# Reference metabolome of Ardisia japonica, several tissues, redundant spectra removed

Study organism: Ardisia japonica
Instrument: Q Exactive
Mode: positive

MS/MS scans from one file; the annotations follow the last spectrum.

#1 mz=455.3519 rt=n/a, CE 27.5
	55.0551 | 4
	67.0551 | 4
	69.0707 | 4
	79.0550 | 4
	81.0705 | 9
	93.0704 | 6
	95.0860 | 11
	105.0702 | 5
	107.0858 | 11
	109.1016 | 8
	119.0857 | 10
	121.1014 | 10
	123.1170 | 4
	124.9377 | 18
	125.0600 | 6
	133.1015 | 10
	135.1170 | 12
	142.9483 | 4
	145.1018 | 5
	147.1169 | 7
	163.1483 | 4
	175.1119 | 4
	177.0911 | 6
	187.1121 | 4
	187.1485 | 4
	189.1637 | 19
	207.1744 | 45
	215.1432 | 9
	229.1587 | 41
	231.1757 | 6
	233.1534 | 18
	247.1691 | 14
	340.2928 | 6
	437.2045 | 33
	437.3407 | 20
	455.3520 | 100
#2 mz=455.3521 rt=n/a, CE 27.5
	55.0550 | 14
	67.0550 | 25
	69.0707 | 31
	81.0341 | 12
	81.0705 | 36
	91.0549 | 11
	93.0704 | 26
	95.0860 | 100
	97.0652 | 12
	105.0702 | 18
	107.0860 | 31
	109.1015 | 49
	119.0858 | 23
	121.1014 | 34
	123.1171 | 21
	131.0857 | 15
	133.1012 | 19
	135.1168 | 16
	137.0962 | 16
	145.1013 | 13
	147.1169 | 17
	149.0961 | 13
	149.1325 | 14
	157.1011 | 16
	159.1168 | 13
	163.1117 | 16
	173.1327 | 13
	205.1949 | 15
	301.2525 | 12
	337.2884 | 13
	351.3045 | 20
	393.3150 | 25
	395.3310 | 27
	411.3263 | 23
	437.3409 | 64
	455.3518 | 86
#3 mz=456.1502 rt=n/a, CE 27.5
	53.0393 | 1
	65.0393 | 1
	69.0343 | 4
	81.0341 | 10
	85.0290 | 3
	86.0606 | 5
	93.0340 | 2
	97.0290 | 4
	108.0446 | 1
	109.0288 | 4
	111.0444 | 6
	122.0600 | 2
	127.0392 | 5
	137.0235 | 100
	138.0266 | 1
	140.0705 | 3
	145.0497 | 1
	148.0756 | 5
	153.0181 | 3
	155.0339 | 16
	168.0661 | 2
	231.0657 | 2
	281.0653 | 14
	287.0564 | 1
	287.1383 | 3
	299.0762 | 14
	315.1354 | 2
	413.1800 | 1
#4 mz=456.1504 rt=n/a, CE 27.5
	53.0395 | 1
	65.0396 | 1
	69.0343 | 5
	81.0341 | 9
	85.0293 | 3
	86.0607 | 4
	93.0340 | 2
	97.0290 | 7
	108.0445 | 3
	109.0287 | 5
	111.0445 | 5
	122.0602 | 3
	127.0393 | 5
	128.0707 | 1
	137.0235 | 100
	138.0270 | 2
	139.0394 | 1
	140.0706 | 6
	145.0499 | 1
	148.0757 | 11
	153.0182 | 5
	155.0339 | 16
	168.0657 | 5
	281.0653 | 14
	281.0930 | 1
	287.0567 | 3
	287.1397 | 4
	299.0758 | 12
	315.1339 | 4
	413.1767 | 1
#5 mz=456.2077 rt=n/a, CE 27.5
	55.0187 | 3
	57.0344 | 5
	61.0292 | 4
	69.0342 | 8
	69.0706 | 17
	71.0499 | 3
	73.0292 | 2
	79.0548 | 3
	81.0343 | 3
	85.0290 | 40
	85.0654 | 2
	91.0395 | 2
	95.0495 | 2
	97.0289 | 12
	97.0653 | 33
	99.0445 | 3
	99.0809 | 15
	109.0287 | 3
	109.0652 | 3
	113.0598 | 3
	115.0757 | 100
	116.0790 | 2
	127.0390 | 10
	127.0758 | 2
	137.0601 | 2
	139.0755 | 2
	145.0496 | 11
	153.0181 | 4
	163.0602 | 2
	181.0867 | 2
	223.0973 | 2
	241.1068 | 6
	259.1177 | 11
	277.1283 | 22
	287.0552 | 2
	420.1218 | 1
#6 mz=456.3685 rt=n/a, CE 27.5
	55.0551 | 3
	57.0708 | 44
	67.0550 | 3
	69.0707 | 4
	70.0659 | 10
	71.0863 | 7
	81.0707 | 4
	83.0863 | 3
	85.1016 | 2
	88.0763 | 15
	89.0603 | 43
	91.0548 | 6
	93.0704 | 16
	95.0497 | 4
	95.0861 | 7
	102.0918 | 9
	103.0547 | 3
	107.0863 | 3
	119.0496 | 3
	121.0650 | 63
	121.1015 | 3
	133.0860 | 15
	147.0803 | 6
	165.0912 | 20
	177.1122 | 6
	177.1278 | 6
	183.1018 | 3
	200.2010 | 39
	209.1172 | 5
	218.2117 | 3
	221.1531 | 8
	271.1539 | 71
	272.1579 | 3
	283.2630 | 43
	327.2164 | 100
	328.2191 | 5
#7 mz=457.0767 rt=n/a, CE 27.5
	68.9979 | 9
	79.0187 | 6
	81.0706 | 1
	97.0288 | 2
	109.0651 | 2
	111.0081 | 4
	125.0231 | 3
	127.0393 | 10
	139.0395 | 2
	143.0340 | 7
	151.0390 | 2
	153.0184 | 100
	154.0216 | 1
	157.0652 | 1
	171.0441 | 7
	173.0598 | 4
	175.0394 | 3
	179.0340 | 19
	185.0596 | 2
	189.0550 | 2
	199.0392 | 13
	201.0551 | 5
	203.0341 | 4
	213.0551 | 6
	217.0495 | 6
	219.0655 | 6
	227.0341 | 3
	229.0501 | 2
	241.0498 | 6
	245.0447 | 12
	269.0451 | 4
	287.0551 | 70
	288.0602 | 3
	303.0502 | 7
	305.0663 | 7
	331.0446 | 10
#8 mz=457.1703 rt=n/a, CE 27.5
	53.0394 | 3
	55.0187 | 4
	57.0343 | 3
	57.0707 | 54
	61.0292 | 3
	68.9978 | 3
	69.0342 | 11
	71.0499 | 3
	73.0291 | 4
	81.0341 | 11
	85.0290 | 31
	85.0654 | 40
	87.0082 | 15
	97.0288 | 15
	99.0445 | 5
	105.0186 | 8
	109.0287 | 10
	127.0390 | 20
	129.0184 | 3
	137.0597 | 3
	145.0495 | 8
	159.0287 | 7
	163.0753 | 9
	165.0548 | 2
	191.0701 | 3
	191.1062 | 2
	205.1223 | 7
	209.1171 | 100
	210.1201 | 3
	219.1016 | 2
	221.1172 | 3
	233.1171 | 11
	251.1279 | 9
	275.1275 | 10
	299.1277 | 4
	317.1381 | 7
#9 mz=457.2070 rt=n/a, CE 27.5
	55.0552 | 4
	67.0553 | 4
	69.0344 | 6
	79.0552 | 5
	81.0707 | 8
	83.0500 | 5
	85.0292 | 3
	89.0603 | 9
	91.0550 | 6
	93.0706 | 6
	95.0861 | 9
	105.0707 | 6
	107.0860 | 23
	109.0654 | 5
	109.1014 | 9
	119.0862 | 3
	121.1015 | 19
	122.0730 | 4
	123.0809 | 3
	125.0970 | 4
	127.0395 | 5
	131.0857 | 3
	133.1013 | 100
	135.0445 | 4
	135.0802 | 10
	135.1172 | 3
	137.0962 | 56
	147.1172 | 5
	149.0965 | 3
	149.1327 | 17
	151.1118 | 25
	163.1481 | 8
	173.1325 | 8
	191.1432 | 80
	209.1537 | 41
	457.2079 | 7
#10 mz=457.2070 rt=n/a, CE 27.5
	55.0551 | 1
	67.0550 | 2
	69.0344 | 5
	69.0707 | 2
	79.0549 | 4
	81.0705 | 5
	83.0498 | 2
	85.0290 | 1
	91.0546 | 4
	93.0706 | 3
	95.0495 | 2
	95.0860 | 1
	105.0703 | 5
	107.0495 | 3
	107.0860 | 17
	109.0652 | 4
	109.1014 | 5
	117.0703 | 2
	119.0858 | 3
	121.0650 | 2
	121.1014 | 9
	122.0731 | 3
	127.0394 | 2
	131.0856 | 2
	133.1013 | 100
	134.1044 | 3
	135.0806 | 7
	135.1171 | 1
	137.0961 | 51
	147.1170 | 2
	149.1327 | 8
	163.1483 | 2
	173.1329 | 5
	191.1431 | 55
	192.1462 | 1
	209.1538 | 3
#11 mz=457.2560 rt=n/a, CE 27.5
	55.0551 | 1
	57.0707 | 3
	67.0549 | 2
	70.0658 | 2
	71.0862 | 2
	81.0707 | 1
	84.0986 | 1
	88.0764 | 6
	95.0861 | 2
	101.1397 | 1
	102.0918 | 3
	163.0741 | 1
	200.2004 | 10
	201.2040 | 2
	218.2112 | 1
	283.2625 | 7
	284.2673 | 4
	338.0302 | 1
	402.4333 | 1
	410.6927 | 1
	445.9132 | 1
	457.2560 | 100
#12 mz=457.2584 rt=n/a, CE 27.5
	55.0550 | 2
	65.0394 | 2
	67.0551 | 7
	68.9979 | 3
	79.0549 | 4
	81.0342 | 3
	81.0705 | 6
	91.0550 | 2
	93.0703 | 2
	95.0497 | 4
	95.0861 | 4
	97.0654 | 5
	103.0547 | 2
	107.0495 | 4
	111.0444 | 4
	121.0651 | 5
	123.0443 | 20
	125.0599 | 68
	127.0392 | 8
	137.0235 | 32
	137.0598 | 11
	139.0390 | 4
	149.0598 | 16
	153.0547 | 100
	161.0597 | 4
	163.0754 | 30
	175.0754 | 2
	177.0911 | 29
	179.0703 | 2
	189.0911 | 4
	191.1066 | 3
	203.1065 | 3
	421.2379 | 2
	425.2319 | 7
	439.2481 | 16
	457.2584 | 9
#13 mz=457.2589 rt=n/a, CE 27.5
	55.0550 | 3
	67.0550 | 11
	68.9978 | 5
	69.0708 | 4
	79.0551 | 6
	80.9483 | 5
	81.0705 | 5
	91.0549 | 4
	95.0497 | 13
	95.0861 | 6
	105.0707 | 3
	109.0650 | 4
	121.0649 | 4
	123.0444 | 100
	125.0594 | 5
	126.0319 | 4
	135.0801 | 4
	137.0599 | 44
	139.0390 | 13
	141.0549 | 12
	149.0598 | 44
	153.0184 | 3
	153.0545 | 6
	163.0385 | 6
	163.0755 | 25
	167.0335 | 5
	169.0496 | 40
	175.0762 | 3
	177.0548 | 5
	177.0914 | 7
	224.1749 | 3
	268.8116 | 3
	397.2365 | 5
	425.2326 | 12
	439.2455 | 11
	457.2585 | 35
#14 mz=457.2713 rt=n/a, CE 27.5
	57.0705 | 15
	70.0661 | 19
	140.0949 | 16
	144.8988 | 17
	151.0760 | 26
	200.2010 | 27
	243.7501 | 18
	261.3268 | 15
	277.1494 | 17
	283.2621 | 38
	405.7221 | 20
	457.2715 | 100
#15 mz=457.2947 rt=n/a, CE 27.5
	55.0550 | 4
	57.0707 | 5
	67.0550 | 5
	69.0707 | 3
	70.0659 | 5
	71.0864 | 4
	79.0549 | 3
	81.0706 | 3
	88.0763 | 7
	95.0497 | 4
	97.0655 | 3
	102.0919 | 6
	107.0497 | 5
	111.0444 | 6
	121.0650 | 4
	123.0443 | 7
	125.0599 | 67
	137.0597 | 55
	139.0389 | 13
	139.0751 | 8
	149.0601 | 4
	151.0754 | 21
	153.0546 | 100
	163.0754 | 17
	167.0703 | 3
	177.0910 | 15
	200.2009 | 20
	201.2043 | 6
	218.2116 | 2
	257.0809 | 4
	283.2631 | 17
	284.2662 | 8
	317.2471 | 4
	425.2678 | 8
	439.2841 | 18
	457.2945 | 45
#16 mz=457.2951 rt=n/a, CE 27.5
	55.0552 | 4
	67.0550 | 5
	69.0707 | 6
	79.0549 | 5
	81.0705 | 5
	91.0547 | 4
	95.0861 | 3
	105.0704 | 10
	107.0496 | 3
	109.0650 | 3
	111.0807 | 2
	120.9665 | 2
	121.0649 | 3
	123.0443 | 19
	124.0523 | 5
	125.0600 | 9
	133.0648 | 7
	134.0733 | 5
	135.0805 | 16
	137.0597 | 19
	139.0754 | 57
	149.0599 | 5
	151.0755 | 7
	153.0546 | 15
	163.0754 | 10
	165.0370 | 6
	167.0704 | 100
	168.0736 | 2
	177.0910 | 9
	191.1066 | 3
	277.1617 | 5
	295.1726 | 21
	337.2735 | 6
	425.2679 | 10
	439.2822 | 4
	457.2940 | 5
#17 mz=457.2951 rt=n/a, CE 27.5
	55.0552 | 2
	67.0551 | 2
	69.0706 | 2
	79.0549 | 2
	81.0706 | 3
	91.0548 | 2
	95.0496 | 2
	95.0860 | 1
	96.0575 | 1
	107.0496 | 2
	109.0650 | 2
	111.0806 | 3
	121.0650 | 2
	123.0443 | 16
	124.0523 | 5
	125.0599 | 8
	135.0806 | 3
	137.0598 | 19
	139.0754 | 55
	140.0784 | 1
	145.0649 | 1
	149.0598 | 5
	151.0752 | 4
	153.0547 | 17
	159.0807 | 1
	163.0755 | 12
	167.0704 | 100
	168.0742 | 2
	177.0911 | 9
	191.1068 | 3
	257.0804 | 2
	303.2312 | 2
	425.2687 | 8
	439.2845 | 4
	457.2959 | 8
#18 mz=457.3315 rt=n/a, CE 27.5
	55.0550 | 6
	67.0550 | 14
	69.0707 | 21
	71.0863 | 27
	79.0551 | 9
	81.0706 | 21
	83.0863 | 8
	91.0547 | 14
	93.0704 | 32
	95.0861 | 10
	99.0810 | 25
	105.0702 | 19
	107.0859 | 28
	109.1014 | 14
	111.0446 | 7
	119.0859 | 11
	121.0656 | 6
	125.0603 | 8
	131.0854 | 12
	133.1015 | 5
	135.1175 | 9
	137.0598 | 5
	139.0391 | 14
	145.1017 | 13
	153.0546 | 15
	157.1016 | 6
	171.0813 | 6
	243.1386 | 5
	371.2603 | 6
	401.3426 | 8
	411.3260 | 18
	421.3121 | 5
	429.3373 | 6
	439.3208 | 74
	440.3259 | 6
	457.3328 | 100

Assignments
1 (455.3519): Ion formula C30H47O3+; adduct and structure open.
Peaks:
  55.0551 C4H7+
  67.0551 C5H7+
  69.0707 C5H9+
  79.0550 C6H7+
  81.0705 C6H9+
  93.0704 C7H9+
  95.0860 C7H11+
  105.0702 C8H9+
  107.0858 C8H11+
  109.1016 C8H13+
  119.0857 C9H11+
  121.1014 C9H13+
  123.1170 C9H15+
  125.0600 C7H9O2+
  133.1015 C10H13+
  135.1170 C10H15+
  145.1018 C11H13+
  147.1169 C11H15+
  163.1483 C12H19+
  175.1119 C12H15O+
  177.0911 C11H13O2+
  187.1121 C13H15O+
  187.1485 C14H19+
  189.1637 C14H21+
  207.1744 C14H23O+
  215.1432 C15H19O+
  229.1587 C16H21O+
  233.1534 C15H21O2+
  247.1691 C16H23O2+
  437.3407 C30H45O2+
  455.3520 C30H47O3+ (precursor)
2 (455.3521): C30H47O3+; most likely C30H46O3 as [M+H]+. No structure assigned.
Peaks:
  55.0550 C4H7+
  67.0550 C5H7+
  69.0707 C5H9+
  81.0341 C5H5O+
  81.0705 C6H9+
  91.0549 C7H7+
  93.0704 C7H9+
  95.0860 C7H11+
  97.0652 C6H9O+
  105.0702 C8H9+
  107.0860 C8H11+
  109.1015 C8H13+
  119.0858 C9H11+
  121.1014 C9H13+
  123.1171 C9H15+
  131.0857 C10H11+
  133.1012 C10H13+
  135.1168 C10H15+
  137.0962 C9H13O+
  145.1013 C11H13+
  147.1169 C11H15+
  149.0961 C10H13O+
  149.1325 C11H17+
  157.1011 C12H13+
  159.1168 C12H15+
  163.1117 C11H15O+
  173.1327 C13H17+
  205.1949 C15H25+
  301.2525 C21H33O+
  337.2884 C25H37+
  351.3045 C26H39+
  393.3150 C28H41O+
  395.3310 C28H43O+
  411.3263 C28H43O2+
  437.3409 C30H45O2+
  455.3518 C30H47O3+ (precursor)
3 (456.1502): C20H26NO11+; most likely C20H22O11 as [M+NH4]+. No structure assigned.
Peaks:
  69.0343 C4H5O+
  81.0341 C5H5O+
  97.0290 C5H5O2+
  109.0288 C6H5O2+
  111.0444 C6H7O2+
  127.0392 C6H7O3+
  137.0235 C7H5O3+
  155.0339 C7H7O4+
  281.0653 C13H13O7+
  299.0762 C13H15O8+
4 (456.1504): C20H26NO11+; most likely C20H22O11 as [M+NH4]+. No structure assigned.
Peaks:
  69.0343 C4H5O+
  81.0341 C5H5O+
  97.0290 C5H5O2+
  109.0287 C6H5O2+
  111.0445 C6H7O2+
  127.0393 C6H7O3+
  137.0235 C7H5O3+
  153.0182 C7H5O4+
  155.0339 C7H7O4+
  168.0657 C8H10NO3+
  281.0653 C13H13O7+
  299.0758 C13H15O8+
5 (456.2077): C18H34NO12+; most likely C18H30O12 as [M+NH4]+. No structure assigned. Confidence 0.99.
Peaks:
  57.0344 C3H5O+
  61.0292 C2H5O2+
  69.0342 C4H5O+
  69.0706 C5H9+
  85.0290 C4H5O2+
  97.0289 C5H5O2+
  97.0653 C6H9O+
  99.0809 C6H11O+
  115.0757 C6H11O2+
  127.0390 C6H7O3+
  145.0496 C6H9O4+
  241.1068 C12H17O5+
  259.1177 C12H19O6+
  277.1283 C12H21O7+
6 (456.3685): Ion formula C26H50NO5+; adduct and structure open.
Peaks:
  57.0708 C4H9+
  69.0707 C5H9+
  71.0863 C5H11+
  91.0548 C7H7+
  93.0704 C7H9+
  95.0861 C7H11+
  121.0650 C8H9O+
  147.0803 C10H11O+
  165.0912 C10H13O2+
  177.1278 C12H17O+
  200.2010 C12H26NO+
  209.1172 C12H17O3+
  221.1531 C14H21O2+
  271.1539 C14H23O5+
  283.2630 C18H35O2+
  327.2164 C18H31O5+
7 (457.0767): Ion formula C22H17O11+; adduct and structure open. Confidence 0.98.
Peaks:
  68.9979 C3HO2+
  79.0187 C5H3O+
  111.0081 C5H3O3+
  127.0393 C6H7O3+
  143.0340 C6H7O4+
  153.0184 C7H5O4+
  171.0441 C11H7O2+
  179.0340 C9H7O4+
  199.0392 C12H7O3+
  201.0551 C12H9O3+
  203.0341 C11H7O4+
  213.0551 C13H9O3+
  217.0495 C12H9O4+
  219.0655 C12H11O4+
  241.0498 C14H9O4+
  245.0447 C13H9O5+
  269.0451 C15H9O5+
  287.0551 C15H11O6+
  303.0502 C15H11O7+
  305.0663 C15H13O7+
  331.0446 C16H11O8+
8 (457.1703): C21H29O11+; most likely C21H28O11 as [M+H]+. No structure assigned.
Peaks:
  57.0707 C4H9+
  69.0342 C4H5O+
  81.0341 C5H5O+
  85.0290 C4H5O2+
  85.0654 C5H9O+
  87.0082 C3H3O3+
  97.0288 C5H5O2+
  99.0445 C5H7O2+
  105.0186 C3H5O4+
  109.0287 C6H5O2+
  127.0390 C6H7O3+
  145.0495 C6H9O4+
  159.0287 C6H7O5+
  163.0753 C10H11O2+
  205.1223 C13H17O2+
  209.1171 C12H17O3+
  233.1171 C14H17O3+
  251.1279 C14H19O4+
  275.1275 C16H19O4+
  299.1277 C18H19O4+
  317.1381 C18H21O5+
9 (457.2070): Ion formula C22H33O10+; adduct and structure open. Class: Fatty Acyls. Confidence 1.00.
Peaks:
  69.0344 C4H5O+
  79.0552 C6H7+
  81.0707 C6H9+
  83.0500 C5H7O+
  89.0603 C4H9O2+
  91.0550 C7H7+
  93.0706 C7H9+
  95.0861 C7H11+
  105.0707 C8H9+
  107.0860 C8H11+
  109.0654 C7H9O+
  109.1014 C8H13+
  121.1015 C9H13+
  125.0970 C8H13O+
  127.0395 C6H7O3+
  133.1013 C10H13+
  135.0802 C9H11O+
  137.0962 C9H13O+
  147.1172 C11H15+
  149.1327 C11H17+
  151.1118 C10H15O+
  163.1481 C12H19+
  173.1325 C13H17+
  191.1432 C13H19O+
  209.1537 C13H21O2+
  457.2079 C22H33O10+ (precursor)
10 (457.2070): Ion formula C22H33O10+; adduct and structure open.
Peaks:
  69.0344 C4H5O+
  81.0705 C6H9+
  105.0703 C8H9+
  107.0860 C8H11+
  109.1014 C8H13+
  121.1014 C9H13+
  133.1013 C10H13+
  135.0806 C9H11O+
  137.0961 C9H13O+
  149.1327 C11H17+
  173.1329 C13H17+
  191.1431 C13H19O+
11 (457.2560): No confident match or formula.
12 (457.2584): Ion formula C27H37O6+; adduct and structure open.
Peaks:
  67.0551 C5H7+
  81.0705 C6H9+
  95.0497 C6H7O+
  95.0861 C7H11+
  97.0654 C6H9O+
  111.0444 C6H7O2+
  121.0651 C8H9O+
  123.0443 C7H7O2+
  125.0599 C7H9O2+
  127.0392 C6H7O3+
  137.0235 C7H5O3+
  137.0598 C8H9O2+
  149.0598 C9H9O2+
  153.0547 C8H9O3+
  163.0754 C10H11O2+
  177.0911 C11H13O2+
  189.0911 C12H13O2+
  425.2319 C26H33O5+
  439.2481 C27H35O5+
  457.2584 C27H37O6+ (precursor)
13 (457.2589): Ion formula C27H37O6+; adduct and structure open.
Peaks:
  67.0550 C5H7+
  68.9978 C3HO2+
  69.0708 C5H9+
  79.0551 C6H7+
  81.0705 C6H9+
  95.0497 C6H7O+
  95.0861 C7H11+
  123.0444 C7H7O2+
  125.0594 C7H9O2+
  137.0599 C8H9O2+
  139.0390 C7H7O3+
  141.0549 C7H9O3+
  149.0598 C9H9O2+
  153.0545 C8H9O3+
  163.0385 C9H7O3+
  163.0755 C10H11O2+
  167.0335 C8H7O4+
  169.0496 C8H9O4+
  177.0548 C10H9O3+
  177.0914 C11H13O2+
  397.2365 C25H33O4+
  425.2326 C26H33O5+
  457.2585 C27H37O6+ (precursor)
14 (457.2713): Not annotated.
15 (457.2947): Ion formula C28H41O5+; adduct and structure open. Confidence 1.00.
Peaks:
  57.0707 C4H9+
  67.0550 C5H7+
  71.0864 C5H11+
  107.0497 C7H7O+
  111.0444 C6H7O2+
  123.0443 C7H7O2+
  125.0599 C7H9O2+
  137.0597 C8H9O2+
  139.0389 C7H7O3+
  139.0751 C8H11O2+
  149.0601 C9H9O2+
  151.0754 C9H11O2+
  153.0546 C8H9O3+
  163.0754 C10H11O2+
  177.0910 C11H13O2+
  283.2631 C18H35O2+
  317.2471 C21H33O2+
  425.2678 C27H37O4+
  439.2841 C28H39O4+
  457.2945 C28H41O5+ (precursor)
16 (457.2951): Ion formula C28H41O5+; adduct and structure open.
Peaks:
  55.0552 C4H7+
  67.0550 C5H7+
  69.0707 C5H9+
  79.0549 C6H7+
  81.0705 C6H9+
  105.0704 C8H9+
  123.0443 C7H7O2+
  125.0600 C7H9O2+
  133.0648 C9H9O+
  135.0805 C9H11O+
  137.0597 C8H9O2+
  139.0754 C8H11O2+
  149.0599 C9H9O2+
  151.0755 C9H11O2+
  153.0546 C8H9O3+
  163.0754 C10H11O2+
  167.0704 C9H11O3+
  177.0910 C11H13O2+
  337.2735 C21H37O3+
  425.2679 C27H37O4+
  457.2940 C28H41O5+ (precursor)
17 (457.2951): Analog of 5-[(Z)-14-(3,5-dihydroxyphenyl)tetradec-8-enyl]benzene-1,3-diol (Oc1cc(O)cc(CCCCCC=CCCCCCCCc2cc(O)cc(O)c2)c1); mass difference +44.0262, +C2H4O. Likely C28H40O5, observed as [M+H]+. The scaffold is a hypothesis.
Peaks:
  55.0552 C4H7+
  67.0551 C5H7+
  69.0706 C5H9+
  79.0549 C6H7+
  81.0706 C6H9+
  91.0548 C7H7+
  95.0496 C6H7O+
  95.0860 C7H11+
  107.0496 C7H7O+
  109.0650 C7H9O+
  111.0806 C7H11O+
  121.0650 C8H9O+
  123.0443 C7H7O2+
  135.0806 C9H11O+
  137.0598 C8H9O2+
  139.0754 C8H11O2+
  149.0598 C9H9O2+
  151.0752 C9H11O2+
  163.0755 C10H11O2+
  167.0704 C9H11O3+
  457.2959 C28H41O5+ (precursor)
18 (457.3315): Ion formula C29H45O4+; adduct and structure open.
Peaks:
  55.0550 C4H7+
  67.0550 C5H7+
  69.0707 C5H9+
  71.0863 C5H11+
  79.0551 C6H7+
  81.0706 C6H9+
  83.0863 C6H11+
  91.0547 C7H7+
  93.0704 C7H9+
  95.0861 C7H11+
  99.0810 C6H11O+
  105.0702 C8H9+
  107.0859 C8H11+
  109.1014 C8H13+
  111.0446 C6H7O2+
  119.0859 C9H11+
  121.0656 C8H9O+
  125.0603 C7H9O2+
  131.0854 C10H11+
  133.1015 C10H13+
  135.1175 C10H15+
  137.0598 C8H9O2+
  139.0391 C7H7O3+
  145.1017 C11H13+
  153.0546 C8H9O3+
  157.1016 C12H13+
  171.0813 C12H11O+
  243.1386 C16H19O2+
  401.3426 C27H45O2+
  411.3260 C28H43O2+
  429.3373 C28H45O3+
  439.3208 C29H43O3+
  457.3328 C29H45O4+ (precursor)
